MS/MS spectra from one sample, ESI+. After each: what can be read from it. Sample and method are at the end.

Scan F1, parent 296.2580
67.0549:5[C5H7+] 71.0862:20[C5H11+] 81.0704:10[C6H9+] 95.0860:8[C7H11+] 99.0808:18[C6H11O+] 109.1013:5[C8H13+] 110.0602:14 147.1166:13[C11H15+] 165.1274:5[C11H17O+] 243.2099:6 250.2529:9 261.2212:4[C18H29O+ (H2O + NH3 lost)] 278.2474:100[C18H32NO+ (H2O lost)] 279.2260:12 279.2534:6 296.2583:4[C18H34NO2+ (precursor)]
-> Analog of FA 18:2;O; mass difference -0.9840, +HN -O. Ion C18H34NO2+, neutral C18H33NO2. The link is tentative. RT = 6.7 min

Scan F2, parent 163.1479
55.0550:3[C4H7+] 67.0549:11[C5H7+ (C7H12 lost)] 69.0705:6[C5H9+ (C7H10 lost)] 72.9377:12 79.0547:13[C6H7+ (C6H12 lost)] 81.0704:42[C6H9+ (C6H10 lost)] 83.0860:9[C6H11+ (C6H8 lost)] 90.9482:4 93.0703:29[C7H9+ (C5H10 lost)] 95.0859:31[C7H11+ (C5H8 lost)] 100.0245:3 105.0338:8 107.0858:57[C8H11+ (C4H8 lost)] 108.0889:2 113.9638:33 121.1013:38[C9H13+ (C3H6 lost)] 122.1045:2 131.9742:23 135.1166:12[C10H15+ (C2H4 lost)] 163.1479:100[C12H19+ (precursor)]
-> The ion is C12H19+. Confidence 0.99. RT = 6.7 min

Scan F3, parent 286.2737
57.0707:5[C4H9+] 58.0659:62[C3H8N+] 62.0607:100[C2H8NO+] 69.0707:5[C5H9+] 71.0862:7[C5H11+] 85.1014:4[C6H13+] 95.0857:9[C7H11+] 191.8068:4 268.3008:13 269.2473:7[C17H33O2+ (NH3 lost)] 286.2744:19[C17H36NO2+ (precursor)]
-> Lipid: NAE 15:0 (C17H35NO2, [M+H]+). The spectrum gives chain length, not branching or attachment site. RT = 6.8 min

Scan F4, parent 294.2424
53.9411:2 68.0501:2[C4H6N+] 69.0706:3[C5H9+] 80.0500:3[C5H6N+] 120.8582:2 138.1278:6[C9H16N+] 150.1274:12[C10H16N+] 220.1690:7[C14H22NO+ (C4H10O lost)] 276.2315:19[C18H30NO+ (H2O lost)] 294.2423:100[C18H32NO2+ (precursor)]
-> C18H32NO2+; most likely C18H31NO2 as [M+H]+. No structure assigned. Confidence 0.96. RT = 6.8 min

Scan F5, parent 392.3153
107.0494:100[C7H7O+] 133.0648:21[C9H9O+] 150.0918:5[C9H12NO+] 151.0750:4[C9H11O2+] 168.1018:69[C9H14NO2+] 374.3042:8 392.3150:11[C24H42NO3+ (precursor)]
-> C24H42NO3+; most likely C24H41NO3 as [M+H]+. No structure assigned. Class: Benzene and substituted derivatives. Confidence 0.99. RT = 7.0 min.
Chance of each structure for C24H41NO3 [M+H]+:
  CCCCCCCCCCCCCCC(=O)NC(CO)Cc1ccc(O)cc1 (in silico) (0.16)
  none of these (0.84)

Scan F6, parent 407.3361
57.0706:29[C4H9+] 71.0862:29[C5H11+] 73.0653:4[C4H9O+] 85.1016:17[C6H13+] 89.0602:100 133.0860:32 177.1125:6 199.1476:7 239.1470:6 366.2975:19
-> [M+H]+ of C22H46O6. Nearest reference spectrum Laureth-5, CCCCCCCCCCCCOCCOCCOCCOCCOCCO; the fit is partial, so an isomer is as likely. Chain, branch and double-bond positions are not determined. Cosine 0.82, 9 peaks. RT = 7.1 min

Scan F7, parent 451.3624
57.0707:29[C4H9+] 71.0862:26[C5H11+] 73.0654:7[C4H9O+] 85.1016:16[C6H13+] 89.0602:100 99.1170:6[C7H15+] 133.0859:36 177.1116:7
-> C24H51O7+; most likely C24H50O7 as [M+H]+. No structure assigned. Confidence 0.99. RT = 7.1 min.
Chance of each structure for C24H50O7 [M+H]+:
  Hexaethylene glycol monododecyl ether, CCCCCCCCCCCCOCCOCCOCCOCCOCCOCCO (0.30)
  none of these (0.70)

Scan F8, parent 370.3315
70.0658:7[C4H8N+] 88.0762:50[C4H10NO+] 106.0865:100[C4H12NO2+] 309.2780:11[C20H37O2+ (C2H7NO lost)] 370.3368:9
-> Level 3: C22H43NO3 | [M+H]+ | FA 18:1 amide of diethanolamine or isomer. Double-bond position and branching are not determined. RT = 7.3 min

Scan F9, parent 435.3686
57.0705:33[C4H9+] 71.0862:28[C5H11+] 83.0863:5[C6H11+] 85.1017:23[C6H13+] 89.0602:100 97.1019:5[C7H13+] 125.0727:5 133.0859:25 134.0854:5 148.0267:5 177.1131:6 191.9468:6 239.1499:7[C10H23O6+]
-> C24H51O6+; most likely C24H50O6 as [M+H]+. No structure assigned. Confidence 0.97. RT = 7.3 min.
Chance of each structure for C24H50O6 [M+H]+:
  CCCCCCCCCCCCCCOCCOCCOCCOCCOCCO (0.30)
  none of these (0.70)

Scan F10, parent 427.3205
69.0705:12[C5H9+] 81.0704:20[C6H9+] 83.0859:10[C6H11+] 95.0857:18[C7H11+] 97.1016:12[C7H13+] 107.0856:10[C8H11+] 109.1014:14[C8H13+] 121.1016:9[C9H13+] 123.1168:10[C9H15+] 135.0803:10[C9H11O+] 135.1166:10[C10H15+] 149.0963:17[C10H13O+] 151.0754:100[C9H11O2+] 161.0959:9[C11H13O+] 177.0908:28[C11H13O2+] 185.0961:16[C13H13O+] 189.0910:17[C12H13O2+] 191.1062:45[C12H15O2+] 199.1121:12[C14H15O+] 205.1228:20[C13H17O2+] 381.3119:9 427.3185:37[C28H43O3+ (precursor)]
-> The ion is C28H43O3+. Class: Prenol lipids. Confidence 1.00. RT = 7.5 min

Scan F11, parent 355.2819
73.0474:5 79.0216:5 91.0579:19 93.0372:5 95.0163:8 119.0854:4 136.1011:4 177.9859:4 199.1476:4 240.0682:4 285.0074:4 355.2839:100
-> Unknown. RT = 7.5 min

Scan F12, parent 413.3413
69.0705:13[C5H9+] 81.0704:9[C6H9+] 83.0861:11[C6H11+] 95.0859:15[C7H11+] 97.1017:5[C7H13+] 109.1016:13[C8H13+] 111.1172:5[C8H15+] 151.0753:100[C9H11O2+] 165.0906:24[C10H13O2+] 177.0908:13[C11H13O2+] 189.0899:5 191.1066:34[C12H15O2+] 205.1225:31[C13H17O2+] 399.0924:4 413.3409:44[C28H45O2+ (precursor)]
-> The ion is C28H45O2+. Confidence 0.99. RT = 7.7 min

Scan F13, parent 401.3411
67.0548:21[C5H7+] 69.0705:19[C5H9+] 81.0704:65[C6H9+] 93.0702:19[C7H9+] 95.0860:90[C7H11+] 97.0651:12 97.1017:17[C7H13+] 107.0857:39[C8H11+] 109.1015:61[C8H13+] 121.1013:59[C9H13+] 123.1166:26[C9H15+] 133.1008:12[C10H13+] 135.1170:59[C10H15+] 137.1327:12[C10H17+] 147.1166:15[C11H15+] 149.1324:65[C11H17+] 163.1479:31[C12H19+] 177.1636:19[C13H21+] 189.1638:21[C14H21+] 223.1682:17 237.1846:19[C15H25O2+] 401.3412:100[C27H45O2+ (precursor)]
-> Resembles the [M+H-H2O]+ spectrum of Lithocholic acid (CC(CCC(=O)O)C1CCC2C3CCC4CC(O)CCC4(C)C3CCC12C, m/z 359.2945); the precursor differs by +C3H6. Ion formula C27H45O2+. The link is tentative. RT = 7.8 min

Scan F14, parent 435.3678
57.0706:27[C4H9+] 71.0862:26[C5H11+] 85.1020:18[C6H13+] 89.0602:100 97.1019:5[C7H13+] 107.0703:6[C4H11O3+] 133.0860:37 177.1121:8 239.1485:7[C10H23O6+]
-> C24H51O6+; most likely C24H50O6 as [M+H]+. No structure assigned. Confidence 0.98. RT = 7.9 min.
Chance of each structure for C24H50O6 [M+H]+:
  CCCCCCCCCCCCCCOCCOCCOCCOCCOCCO (0.30)
  none of these (0.70)

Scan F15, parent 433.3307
81.0702:4[C6H9+] 137.0596:71[C8H9O2+] 163.0755:32[C10H11O2+] 177.0908:100[C11H13O2+] 178.0948:7 191.1063:58[C12H15O2+] 192.1102:5 415.3180:12 433.3288:7[C27H45O4+ (precursor)]
-> The ion is C27H45O4+. Confidence 1.00. RT = 7.9 min

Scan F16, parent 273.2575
69.0704:14[C5H9+] 81.0704:28[C6H9+] 88.0759:12 93.0703:15[C7H9+] 95.0860:32[C7H11+] 107.0855:23[C8H11+] 109.1015:27[C8H13+] 121.1014:25[C9H13+] 123.1168:30[C9H15+] 135.1166:24[C10H15+] 147.1166:18[C11H15+] 149.1325:33[C11H17+] 151.1483:12[C11H19+] 161.1323:18[C12H17+] 163.1479:18[C12H19+] 175.1474:8[C13H19+ (C7H14 lost)] 177.1642:12[C13H21+ (C7H12 lost)] 189.1629:15 203.1795:15[C15H23+ (C5H10 lost)] 217.1953:23[C16H25+ (C4H8 lost)] 256.2637:11 273.2568:100[C20H33+ (precursor)]
-> The ion is C20H33+. Confidence 1.00. RT = 8.0 min

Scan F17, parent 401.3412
77.0362:5 81.9458:5 95.0863:12[C7H11+] 105.0706:8[C8H9+] 107.0858:6[C8H11+] 109.1012:7[C8H13+] 119.0857:4[C9H11+] 131.0857:6[C10H11+] 133.1017:9[C10H13+] 135.1174:5[C10H15+] 157.1012:11[C12H13+] 159.1163:9[C12H15+] 163.1122:7[C11H15O+] 211.1494:7 221.8569:5 247.2427:5[C18H31+] 270.3331:5 275.2381:7[C19H31O+] 365.3212:17[C27H41+ (2 H2O lost)] 383.3300:100[C27H43O+ (H2O lost)] 384.3353:10 401.3427:16[C27H45O2+ (precursor)]
-> The ion is C27H45O2+. Confidence 1.00. RT = 8.4 min

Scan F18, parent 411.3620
69.0706:13[C5H9+] 83.0859:17[C6H11+] 95.0859:66[C7H11+] 107.0860:14[C8H11+] 109.1014:52[C8H13+] 111.0804:52[C7H11O+] 121.1013:19[C9H13+] 123.1171:43[C9H15+] 125.0959:46[C8H13O+] 133.1011:75[C10H13+] 135.1165:16[C10H15+] 137.1320:15[C10H17+] 147.1168:20[C11H15+] 151.1115:21[C10H15O+] 159.1171:14[C12H15+] 161.1322:22[C12H17+] 185.1319:46[C14H17+] 289.2514:53 291.2686:14[C20H35O+] 317.2839:15[C22H37O+ (C7H10 lost)] 393.3486:42 411.3612:100[C29H47O+ (precursor)]
-> The ion is C29H47O+. Confidence 0.99. RT = 8.9 min

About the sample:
Organism or sample type: Rattus norvegicus
Acquired on: Q Exactive
Study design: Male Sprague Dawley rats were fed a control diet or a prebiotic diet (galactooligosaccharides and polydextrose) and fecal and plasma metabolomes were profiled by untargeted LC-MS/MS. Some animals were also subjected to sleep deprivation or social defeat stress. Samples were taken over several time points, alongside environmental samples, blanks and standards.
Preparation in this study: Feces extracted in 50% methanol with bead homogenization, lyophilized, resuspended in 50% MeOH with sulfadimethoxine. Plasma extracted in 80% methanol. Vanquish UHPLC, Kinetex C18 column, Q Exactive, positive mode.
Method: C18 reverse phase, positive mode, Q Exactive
Strain: Sprague Dawley
Latitude and longitude as deposited: 42.06 N, 87.67 W
Material: feces
Extract: methanol-water methanol-water (1:1)
Treatment: control diet
Time: time point 2
Title: ONR Primary - Stool and Plasma
Repository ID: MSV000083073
